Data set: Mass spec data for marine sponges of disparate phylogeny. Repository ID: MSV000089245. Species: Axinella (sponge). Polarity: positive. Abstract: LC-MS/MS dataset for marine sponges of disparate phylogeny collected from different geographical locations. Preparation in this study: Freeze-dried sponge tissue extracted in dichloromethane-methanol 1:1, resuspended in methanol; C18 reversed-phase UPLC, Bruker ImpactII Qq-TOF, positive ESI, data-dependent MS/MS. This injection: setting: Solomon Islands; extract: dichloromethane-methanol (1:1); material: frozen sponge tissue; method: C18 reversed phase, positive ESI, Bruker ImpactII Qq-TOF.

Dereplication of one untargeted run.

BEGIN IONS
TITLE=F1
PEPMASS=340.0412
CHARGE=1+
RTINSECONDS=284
110.060 27 C6H8NO+
120.056 21 C6H6N3+
127.087 12 C6H11N2O+
137.082 62 C6H9N4+
152.082 100 C7H10N3O+ (C5H5BrN2O lost)
154.097 12 C7H12N3O+ (C5H3BrN2O lost)
169.108 35 C7H13N4O+ (C5H2BrNO lost)
171.124 11
308.014 10 C11H11BrN5O+ (CH4O lost)
340.040 33 C12H15BrN5O2+ precursor
END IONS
C12H15BrN5O2+; most likely C12H14BrN5O2 as [M+H]+. No structure assigned.

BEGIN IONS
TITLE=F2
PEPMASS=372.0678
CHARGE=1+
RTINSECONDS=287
96.056 9 C4H6N3+
110.060 22 C6H8NO+
122.071 6 C6H8N3+
124.087 5 C6H10N3+
125.058 9
137.058 6
140.081 100 C6H10N3O+
152.081 58 C7H10N3O+
340.039 26 C12H15BrN5O2+ (CH4O lost)
342.037 24
END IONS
C13H19BrN5O3+; most likely C13H18BrN5O3 as [M+H]+. No structure assigned.

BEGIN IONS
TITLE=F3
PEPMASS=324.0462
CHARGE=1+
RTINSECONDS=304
94.066 27 C6H8N+
110.072 6 C5H8N3+
124.087 9 C6H10N3+ (C6H5BrN2O lost)
136.051 8
136.087 100 C7H10N3+ (C5H5BrN2O lost)
138.102 10
153.077 8
153.114 12 C7H13N4+ (C5H2BrNO lost)
155.129 27
324.045 23 C12H15BrN5O+ precursor
END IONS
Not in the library, but it fragments like N-[3-(2-amino-1H-imidazol-5-yl)prop-2-enyl]-4-bromo-1H-pyrrole-2-carboxamide (Nc1nc(C=CCNC(=O)c2cc(Br)c[nH]2)c[nH]1) offset by +14.0157 = +CH2. Ion C12H15BrN5O+, neutral C12H14BrN5O. The scaffold is a hypothesis.

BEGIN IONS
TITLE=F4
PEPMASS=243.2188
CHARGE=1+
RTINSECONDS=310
72.081 6 C4H10N+ (C8H17N3O lost)
95.086 12 C7H11+ (C5H16N4O lost)
113.096 6 C7H13O+ (C5H14N4 lost)
114.103 12 C5H12N3+ (C7H15NO lost)
171.940 7
173.936 5
184.169 13 C11H22NO+ (CH5N3 lost)
226.191 10 C12H24N3O+ (NH3 lost)
243.218 100 C12H27N4O+ precursor
END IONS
C12H27N4O+; most likely C12H26N4O as [M+H]+. No structure assigned.

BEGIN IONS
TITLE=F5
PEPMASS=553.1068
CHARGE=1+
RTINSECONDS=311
120.056 17 C6H6N3+
137.082 36 C6H9N4+
162.077 15 C7H8N5+
217.071 25
229.072 15 C11H9N4O2+
246.098 76 C11H12N5O2+
320.125 19 C16H14N7O+
353.146 26 C16H17N8O2+ (C6H5BrN2O lost)
365.146 48 C17H17N8O2+ (C5H5BrN2O lost)
553.104 100 C22H22BrN10O3+ precursor
END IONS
C22H22BrN10O3+; most likely C22H21BrN10O3 as [M+H]+. No structure assigned.
Structure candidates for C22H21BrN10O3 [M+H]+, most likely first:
N=C1NC(=C2CCNC(=O)c3[nH]ccc32)C(=O)N1c1[nH]c(=N)[nH]c1C=CCNC(=O)c1cc(Br)c[nH]1 (0.11)
stylissazole C, N=c1[nH]cc(C2NC3=NC(=C4CCNC(=O)c5[nH]ccc54)C(=O)N3C2CNC(=O)c2cc(Br)c[nH]2)[nH]1 (0.05)
none of these (0.84)

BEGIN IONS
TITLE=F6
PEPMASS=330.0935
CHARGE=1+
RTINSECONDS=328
86.096 7 C5H12N+
100.112 94 C6H14N+
128.118 19 C6H14N3+
138.066 8 C6H8N3O+ (C6H13BrN2 lost)
142.133 19 C7H16N3+ (C5H5BrN2O lost)
159.160 100 C7H19N4+ (C5H2BrNO lost)
160.162 6
171.938 25
173.936 19
330.091 84 C12H21BrN5O+ precursor
END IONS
C12H21BrN5O+; most likely C12H20BrN5O as [M+H]+. No structure assigned.
Structure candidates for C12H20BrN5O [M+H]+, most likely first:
CN(CCCCCNC(=N)N)C(=O)c1cc(Br)c[nH]1 (in silico) (0.07)
CN(CCCCCNC(=O)c1cc(Br)c[nH]1)C(=N)N (in silico) (0.06)
none of these (0.87)

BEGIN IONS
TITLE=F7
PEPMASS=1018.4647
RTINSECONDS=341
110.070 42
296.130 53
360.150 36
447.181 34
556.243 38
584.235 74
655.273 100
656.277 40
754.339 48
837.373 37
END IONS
Not annotated.

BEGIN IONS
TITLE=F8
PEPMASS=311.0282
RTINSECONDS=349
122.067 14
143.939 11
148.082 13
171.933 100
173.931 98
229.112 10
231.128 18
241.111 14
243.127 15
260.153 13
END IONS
No confident match or formula.

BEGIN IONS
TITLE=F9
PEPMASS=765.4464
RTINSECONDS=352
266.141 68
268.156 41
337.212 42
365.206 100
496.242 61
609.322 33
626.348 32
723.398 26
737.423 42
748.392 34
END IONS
Unknown.

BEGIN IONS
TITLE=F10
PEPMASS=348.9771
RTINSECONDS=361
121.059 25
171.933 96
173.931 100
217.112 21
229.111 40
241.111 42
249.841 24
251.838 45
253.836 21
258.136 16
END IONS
Unassigned.

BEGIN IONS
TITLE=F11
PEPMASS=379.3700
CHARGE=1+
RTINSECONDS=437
69.070 2 C5H9+
72.081 7 C4H10N+
84.081 15 C5H10N+
86.097 3 C5H12N+
98.097 3 C6H12N+
138.128 8 C9H16N+
169.170 7 C10H21N2+
173.938 2
361.359 5 C24H45N2+ (H2O lost)
379.368 100 C24H47N2O+ precursor
END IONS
C24H47N2O+; most likely C24H46N2O as [M+H]+. No structure assigned.

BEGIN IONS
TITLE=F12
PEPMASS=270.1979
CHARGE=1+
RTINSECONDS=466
144.081 4 C10H10N+ (C7H14N2 lost)
158.097 19 C11H12N+ (C6H12N2 lost)
182.095 4
183.093 10 C12H11N2+ (C5H13N lost)
197.107 7 C13H13N2+ (C4H11N lost)
200.119 10 C12H14N3+ (C5H10 lost)
228.175 4 C16H22N+ (CH2N2 lost)
253.170 20 C17H21N2+ (NH3 lost)
254.173 4
270.196 100 C17H24N3+ precursor
END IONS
C17H24N3+; most likely C17H23N3 as [M+H]+. No structure assigned.

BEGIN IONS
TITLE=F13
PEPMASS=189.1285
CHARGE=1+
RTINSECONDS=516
141.070 20 C11H9+ (C2H8O lost)
142.074 3
155.086 5 C12H11+ (CH6O lost)
156.093 32
157.096 5
159.080 5 C11H11O+ (C2H6 lost)
159.117 4 C12H15+ (CH2O lost)
171.117 29 C13H15+ (H2O lost)
172.120 6
189.127 100 C13H17O+ precursor
END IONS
Ion formula C13H17O+; adduct and structure open.

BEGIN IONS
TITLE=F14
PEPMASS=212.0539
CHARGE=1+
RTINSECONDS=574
109.011 41 C6H5S+ (C7H5N lost)
110.014 3
212.053 100 C13H10NS+ precursor
END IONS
Ion formula C13H10NS+; adduct and structure open.

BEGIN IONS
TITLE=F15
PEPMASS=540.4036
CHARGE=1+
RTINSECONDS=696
86.096 19 C5H12N+
104.107 94 C5H14NO+
125.000 18 C2H6O4P+
166.062 5 C5H13NO3P+
184.073 56 C5H15NO4P+
540.402 100 C27H59NO7P+ precursor
END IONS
Ion formula C27H59NO7P+; adduct and structure open.

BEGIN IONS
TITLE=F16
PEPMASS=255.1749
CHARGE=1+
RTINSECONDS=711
91.055 23 C7H7+ (C11H16O lost)
107.086 22 C8H11+ (C10H12O lost)
109.065 53 C7H9O+ (C11H14 lost)
133.101 18 C10H13+ (C8H10O lost)
135.081 100 C9H11O+ (C9H12 lost)
143.085 20 C11H11+ (C7H12O lost)
156.094 32
158.109 28
171.117 42 C13H15+ (C5H8O lost)
211.148 34 C16H19+ (C2H4O lost)
END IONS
Ion formula C18H23O+; adduct and structure open.

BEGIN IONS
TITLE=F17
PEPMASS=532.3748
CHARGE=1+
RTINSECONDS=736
86.097 7 C5H12N+
104.107 41 C5H14NO+
146.982 8 C2H5NaO4P+
473.300 25 C23H47NaO6P+ (C3H9N lost)
474.303 7
532.374 100 C26H56NNaO6P+ precursor
END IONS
[M+Na]+ of LPC O-18:0, C26H56NO6P; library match, given at the level the spectrum supports.

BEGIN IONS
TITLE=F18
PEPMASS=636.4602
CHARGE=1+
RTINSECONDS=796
124.999 5 C2H6O4P+
184.073 100 C5H15NO4P+
185.076 5
636.459 31 C33H67NO8P+ precursor
END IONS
[M+H]+ of PC 25:0, C33H66NO8P.

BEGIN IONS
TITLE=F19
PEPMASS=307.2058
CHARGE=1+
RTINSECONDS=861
91.055 19 C7H7+
93.070 23 C7H9+
105.070 26 C8H9+
119.086 26 C9H11+ (C13H16O lost)
133.101 100 C10H13+ (C12H14O lost)
157.101 26 C12H13+ (C10H14O lost)
158.109 23
159.116 19 C12H15+ (C10H12O lost)
173.133 28 C13H17+ (C9H10O lost)
305.248 54
END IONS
Ion formula C22H27O+; adduct and structure open.

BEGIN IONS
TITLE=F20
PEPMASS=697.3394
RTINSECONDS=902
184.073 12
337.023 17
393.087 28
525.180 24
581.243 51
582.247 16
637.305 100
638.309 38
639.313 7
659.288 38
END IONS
Not annotated.

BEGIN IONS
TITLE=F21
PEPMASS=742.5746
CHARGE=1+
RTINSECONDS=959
125.000 5 C2H6O4P+
184.072 100 C5H15NO4P+
185.076 6
381.297 25
382.300 6
742.572 15 C42H81NO7P+ precursor
END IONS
ether phosphatidylcholine; PC O-34:3; C42H80NO7P; [M+H]+.

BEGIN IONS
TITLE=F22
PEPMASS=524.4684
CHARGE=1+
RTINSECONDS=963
85.029 96 C4H5O2+
144.102 6 C7H14NO2+
522.455 5
524.467 100 C32H62NO4+ precursor
END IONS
Ion formula C32H62NO4+; adduct and structure open.

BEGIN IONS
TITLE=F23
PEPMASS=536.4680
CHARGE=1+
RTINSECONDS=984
81.070 3 C6H9+
83.086 3
85.029 68 C4H5O2+
86.032 2
95.086 4 C7H11+
97.101 3 C7H13+
109.101 3
144.102 6 C7H14NO2+
536.467 100 C33H62NO4+ precursor
END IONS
Ion formula C33H62NO4+; adduct and structure open. Likely class: Fatty Acyls.

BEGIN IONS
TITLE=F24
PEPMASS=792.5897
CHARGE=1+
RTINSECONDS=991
86.097 4 C5H12N+
146.981 7
184.073 100 C5H15NO4P+
185.076 5
790.572 11
792.589 10 C46H83NO7P+ precursor
END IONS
[M+H]+ of PC O-38:6, C46H82NO7P.

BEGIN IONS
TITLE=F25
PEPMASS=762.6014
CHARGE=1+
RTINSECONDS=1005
184.073 100 C5H15NO4P+
185.076 4
762.601 11 C42H85NO8P+ precursor
END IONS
C42H85NO8P+; most likely C42H84NO8P as [M+H]+. No structure assigned.

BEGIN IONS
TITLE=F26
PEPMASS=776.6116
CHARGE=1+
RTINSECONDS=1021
125.000 3
168.078 22 C5H15NO3P+
184.073 100 C5H15NO4P+
185.076 6
774.599 8
776.610 11 C43H87NO8P+ precursor
END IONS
[M+H]+ of PC 35:0, C43H86NO8P.

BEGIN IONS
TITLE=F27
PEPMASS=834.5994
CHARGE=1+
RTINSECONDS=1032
184.073 100 C5H15NO4P+
185.076 6
369.336 11 C23H45O3+
830.550 3
831.553 3
834.601 10 C48H85NO8P+ precursor
END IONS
PC 40:6, C48H84NO8P, [M+H]+; phosphatidylcholine by its class-specific fragments.

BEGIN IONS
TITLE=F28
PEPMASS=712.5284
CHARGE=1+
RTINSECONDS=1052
86.097 3
115.086 4
125.000 4
184.073 100 C5H15NO4P+
712.528 10 C40H75NO7P+ precursor
END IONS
[M+H]+ of PC O-32:4, C40H74NO7P (rule-based lipid annotation).

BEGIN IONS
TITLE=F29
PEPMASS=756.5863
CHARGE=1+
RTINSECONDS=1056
104.107 6 C5H14NO+
184.073 100 C5H15NO4P+
185.077 4
472.363 4
756.583 15 C43H83NO7P+ precursor
END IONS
Tentative composition C43H83NO7P+.

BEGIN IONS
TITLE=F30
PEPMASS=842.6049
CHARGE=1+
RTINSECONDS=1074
86.097 9 C5H12N+
146.982 28 C2H5NaO4P+
184.073 100
185.078 5
842.603 26 C48H86NNaO7P+ precursor
END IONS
Ion formula C48H86NNaO7P+; adduct and structure open. Another ion of the same compound would help confirm this.
